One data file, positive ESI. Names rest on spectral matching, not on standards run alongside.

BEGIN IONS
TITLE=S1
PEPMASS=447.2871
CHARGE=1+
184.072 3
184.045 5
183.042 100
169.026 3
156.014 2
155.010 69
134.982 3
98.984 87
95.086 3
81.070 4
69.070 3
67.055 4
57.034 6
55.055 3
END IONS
Composition C23H44O6P+; not identified further. Another ion of the same compound would help confirm this. Retention time: 209 s.
Peak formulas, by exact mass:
  m/z 57.034 C3H5O+
  m/z 67.055 C5H7+
  m/z 98.984 H4O4P+
  m/z 155.010 C3H8O5P+
  m/z 183.042 C5H12O5P+

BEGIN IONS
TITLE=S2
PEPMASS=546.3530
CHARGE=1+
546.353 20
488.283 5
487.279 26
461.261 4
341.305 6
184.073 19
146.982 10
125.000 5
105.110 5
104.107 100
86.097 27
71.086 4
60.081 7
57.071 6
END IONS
Composition C26H54NNaO7P+; not identified further. Class: Glycerophospholipids. Retention time: 186 s.
Peak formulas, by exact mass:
  m/z 57.071 C4H9+
  m/z 60.081 C3H10N+
  m/z 71.086 C5H11+
  m/z 86.097 C5H12N+
  m/z 104.107 C5H14NO+
  m/z 146.982 C2H5NaO4P+
  m/z 341.305 C21H41O3+
  m/z 487.279 C23H45NaO7P+ loss of C3H9N
  m/z 546.353 C26H54NNaO7P+ (precursor)

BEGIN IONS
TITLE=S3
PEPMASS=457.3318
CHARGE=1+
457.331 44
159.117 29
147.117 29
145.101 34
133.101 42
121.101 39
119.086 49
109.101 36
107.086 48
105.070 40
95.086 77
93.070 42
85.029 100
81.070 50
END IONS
The ion is best explained as C29H45O4+. Retention time: 162 s.
Peak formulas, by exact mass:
  m/z 81.070 C6H9+
  m/z 85.029 C4H5O2+
  m/z 93.070 C7H9+
  m/z 95.086 C7H11+
  m/z 105.070 C8H9+
  m/z 107.086 C8H11+
  m/z 109.101 C8H13+
  m/z 119.086 C9H11+
  m/z 121.101 C9H13+
  m/z 133.101 C10H13+
  m/z 145.101 C11H13+
  m/z 147.117 C11H15+
  m/z 159.117 C12H15+
  m/z 457.331 C29H45O4+ (precursor)

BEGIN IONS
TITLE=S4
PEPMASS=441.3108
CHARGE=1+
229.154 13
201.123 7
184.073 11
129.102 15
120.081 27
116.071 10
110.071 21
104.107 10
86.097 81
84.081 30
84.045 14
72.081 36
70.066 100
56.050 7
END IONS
Ion C22H41N4O5+, likely [M+H]+ of C22H40N4O5; structure open. Retention time: 142 s.
Peak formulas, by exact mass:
  m/z 56.050 C3H6N+
  m/z 70.066 C4H8N+
  m/z 72.081 C4H10N+
  m/z 84.045 C4H6NO+
  m/z 84.081 C5H10N+
  m/z 86.097 C5H12N+
  m/z 104.107 C5H14NO+
  m/z 110.071 C5H8N3+
  m/z 116.071 C5H10NO2+
  m/z 120.081 C8H10N+
  m/z 129.102 C6H13N2O+
  m/z 184.073 C9H12O4+•
  m/z 201.123 C9H17N2O3+
  m/z 229.154 C11H21N2O3+

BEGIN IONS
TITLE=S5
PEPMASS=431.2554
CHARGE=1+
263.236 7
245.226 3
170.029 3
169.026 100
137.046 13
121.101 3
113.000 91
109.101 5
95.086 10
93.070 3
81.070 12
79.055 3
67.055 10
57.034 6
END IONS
Composition C22H40O6P+; not identified further. Another ion of the same compound would help confirm this. Retention time: 193 s.
Peak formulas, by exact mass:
  m/z 57.034 C3H5O+
  m/z 67.055 C5H7+
  m/z 81.070 C6H9+
  m/z 95.086 C7H11+
  m/z 109.101 C8H13+
  m/z 113.000 CH6O4P+
  m/z 169.026 C4H10O5P+
  m/z 263.236 C18H31O+

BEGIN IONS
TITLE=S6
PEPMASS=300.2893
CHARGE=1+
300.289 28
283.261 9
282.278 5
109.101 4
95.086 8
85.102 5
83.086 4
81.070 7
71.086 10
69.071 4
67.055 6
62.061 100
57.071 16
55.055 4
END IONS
C18H37NO2, seen as [M+H]+. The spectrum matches Palmitoylethanolamide, CCCCCCCCCCCCCCCC(=O)NCCO (MSI level 2). Shorthand NAE 16:0. Chain isomers are possible. (Organic acids and derivatives / Carboximidic acids and derivatives). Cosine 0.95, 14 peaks. Retention time: 188 s.
Peak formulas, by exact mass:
  m/z 55.055 C4H7+
  m/z 57.071 C4H9+
  m/z 62.061 C2H8NO+
  m/z 67.055 C5H7+
  m/z 69.071 C5H9+
  m/z 71.086 C5H11+
  m/z 81.070 C6H9+
  m/z 83.086 C6H11+
  m/z 85.102 C6H13+
  m/z 95.086 C7H11+
  m/z 109.101 C8H13+
  m/z 282.278 C18H36NO+ loss of H2O
  m/z 300.289 C18H38NO2+ (precursor)

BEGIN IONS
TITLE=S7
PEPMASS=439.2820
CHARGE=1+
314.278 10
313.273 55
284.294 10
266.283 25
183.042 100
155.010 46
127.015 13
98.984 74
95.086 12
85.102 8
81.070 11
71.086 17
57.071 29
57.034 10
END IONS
Ion C21H44O7P+, likely [M+H]+ of C21H43O7P; structure open. Class: Glycerophospholipids. Retention time: 203 s.
Chance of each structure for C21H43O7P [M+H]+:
  CCCCCCCCCCCCCCCC(=O)OCC(O)COP(=O)(O)OCC (44%)
  CCCCCCCCCCCCCCCC(=O)OCC(O)COP(=O)(OC)OC (16%)
  other (40%)
Peak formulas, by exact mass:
  m/z 57.034 C3H5O+
  m/z 57.071 C4H9+
  m/z 71.086 C5H11+
  m/z 81.070 C6H9+
  m/z 85.102 C6H13+
  m/z 95.086 C7H11+
  m/z 98.984 H4O4P+
  m/z 127.015 C2H8O4P+
  m/z 155.010 C3H8O5P+
  m/z 183.042 C5H12O5P+
  m/z 313.273 C19H37O3+

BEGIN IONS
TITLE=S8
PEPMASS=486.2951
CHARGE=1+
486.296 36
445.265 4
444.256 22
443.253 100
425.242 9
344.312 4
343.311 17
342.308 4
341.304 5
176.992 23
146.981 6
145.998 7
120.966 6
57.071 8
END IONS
Composition C23H46NNaO6P+; not identified further. Retention time: 180 s.
Peak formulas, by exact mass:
  m/z 57.071 C4H9+
  m/z 145.998 C2H6NNaO3P+
  m/z 146.981 C2H5NaO4P+
  m/z 176.992 C3H7NaO5P+
  m/z 341.304 C21H41O3+
  m/z 425.242 C21H39NaO5P+ loss of C2H7NO
  m/z 443.253 C21H41NaO6P+ loss of C2H5N
  m/z 486.296 C23H46NNaO6P+ (precursor)

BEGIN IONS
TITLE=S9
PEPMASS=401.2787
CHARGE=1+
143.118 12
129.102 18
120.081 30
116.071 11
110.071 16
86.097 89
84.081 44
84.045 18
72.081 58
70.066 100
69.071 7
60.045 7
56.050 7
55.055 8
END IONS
Ion C19H37N4O5+, likely [M+H]+ of C19H36N4O5; structure open. Class: Polypeptides. Retention time: 143 s.
Peak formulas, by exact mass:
  m/z 55.055 C4H7+
  m/z 56.050 C3H6N+
  m/z 60.045 C2H6NO+
  m/z 69.071 C5H9+
  m/z 70.066 C4H8N+
  m/z 72.081 C4H10N+
  m/z 84.045 C4H6NO+
  m/z 84.081 C5H10N+
  m/z 86.097 C5H12N+
  m/z 110.071 C5H8N3+
  m/z 116.071 C5H10NO2+
  m/z 120.081 C8H10N+
  m/z 129.102 C6H13N2O+
  m/z 143.118 C7H15N2O+

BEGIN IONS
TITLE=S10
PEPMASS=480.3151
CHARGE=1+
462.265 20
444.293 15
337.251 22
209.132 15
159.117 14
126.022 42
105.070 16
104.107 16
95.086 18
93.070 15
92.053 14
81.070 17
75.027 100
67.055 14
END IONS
Composition C27H46NO4S+; not identified further. Class: Steroids and steroid derivatives. Retention time: 161 s.
Peak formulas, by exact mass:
  m/z 67.055 C5H7+
  m/z 75.027 C3H7S+
  m/z 81.070 C6H9+
  m/z 92.053 C3H10NS+
  m/z 93.070 C7H9+
  m/z 95.086 C7H11+
  m/z 104.107 C5H14NO+
  m/z 105.070 C8H9+
  m/z 126.022 C2H8NO3S+
  m/z 159.117 C12H15+
  m/z 209.132 C16H17+
  m/z 444.293 C27H42NO2S+ loss of 2 H2O

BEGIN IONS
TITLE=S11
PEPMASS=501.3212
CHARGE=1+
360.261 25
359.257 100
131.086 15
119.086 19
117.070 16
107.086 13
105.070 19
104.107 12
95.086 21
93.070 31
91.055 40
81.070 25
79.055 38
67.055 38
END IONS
Composition C30H45O6+; not identified further. Retention time: 168 s.
Peak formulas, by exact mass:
  m/z 67.055 C5H7+
  m/z 79.055 C6H7+
  m/z 81.070 C6H9+
  m/z 91.055 C7H7+
  m/z 93.070 C7H9+
  m/z 95.086 C7H11+
  m/z 105.070 C8H9+
  m/z 107.086 C8H11+
  m/z 117.070 C9H9+
  m/z 119.086 C9H11+
  m/z 131.086 C10H11+
  m/z 359.257 C23H35O3+

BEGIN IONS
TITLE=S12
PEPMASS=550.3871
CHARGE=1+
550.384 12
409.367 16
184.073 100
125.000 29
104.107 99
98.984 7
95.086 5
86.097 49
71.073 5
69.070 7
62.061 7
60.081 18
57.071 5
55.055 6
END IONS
Composition C28H57NO7P+; not identified further. Class: Glycerophospholipids. Retention time: 196 s.
Peak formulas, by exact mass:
  m/z 55.055 C4H7+
  m/z 57.071 C4H9+
  m/z 60.081 C3H10N+
  m/z 62.061 C2H8NO+
  m/z 69.070 C5H9+
  m/z 86.097 C5H12N+
  m/z 95.086 C7H11+
  m/z 98.984 H4O4P+
  m/z 104.107 C5H14NO+
  m/z 125.000 C2H6O4P+
  m/z 184.073 C5H15NO4P+
  m/z 409.367 C26H49O3+
  m/z 550.384 C28H57NO7P+ (precursor)

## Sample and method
Instrument: Q Exactive Plus
Study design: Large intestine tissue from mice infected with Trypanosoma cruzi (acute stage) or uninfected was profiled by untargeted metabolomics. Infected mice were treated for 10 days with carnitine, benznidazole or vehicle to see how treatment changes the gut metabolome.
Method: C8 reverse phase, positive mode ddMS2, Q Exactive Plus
Run type: pooled QC
Study: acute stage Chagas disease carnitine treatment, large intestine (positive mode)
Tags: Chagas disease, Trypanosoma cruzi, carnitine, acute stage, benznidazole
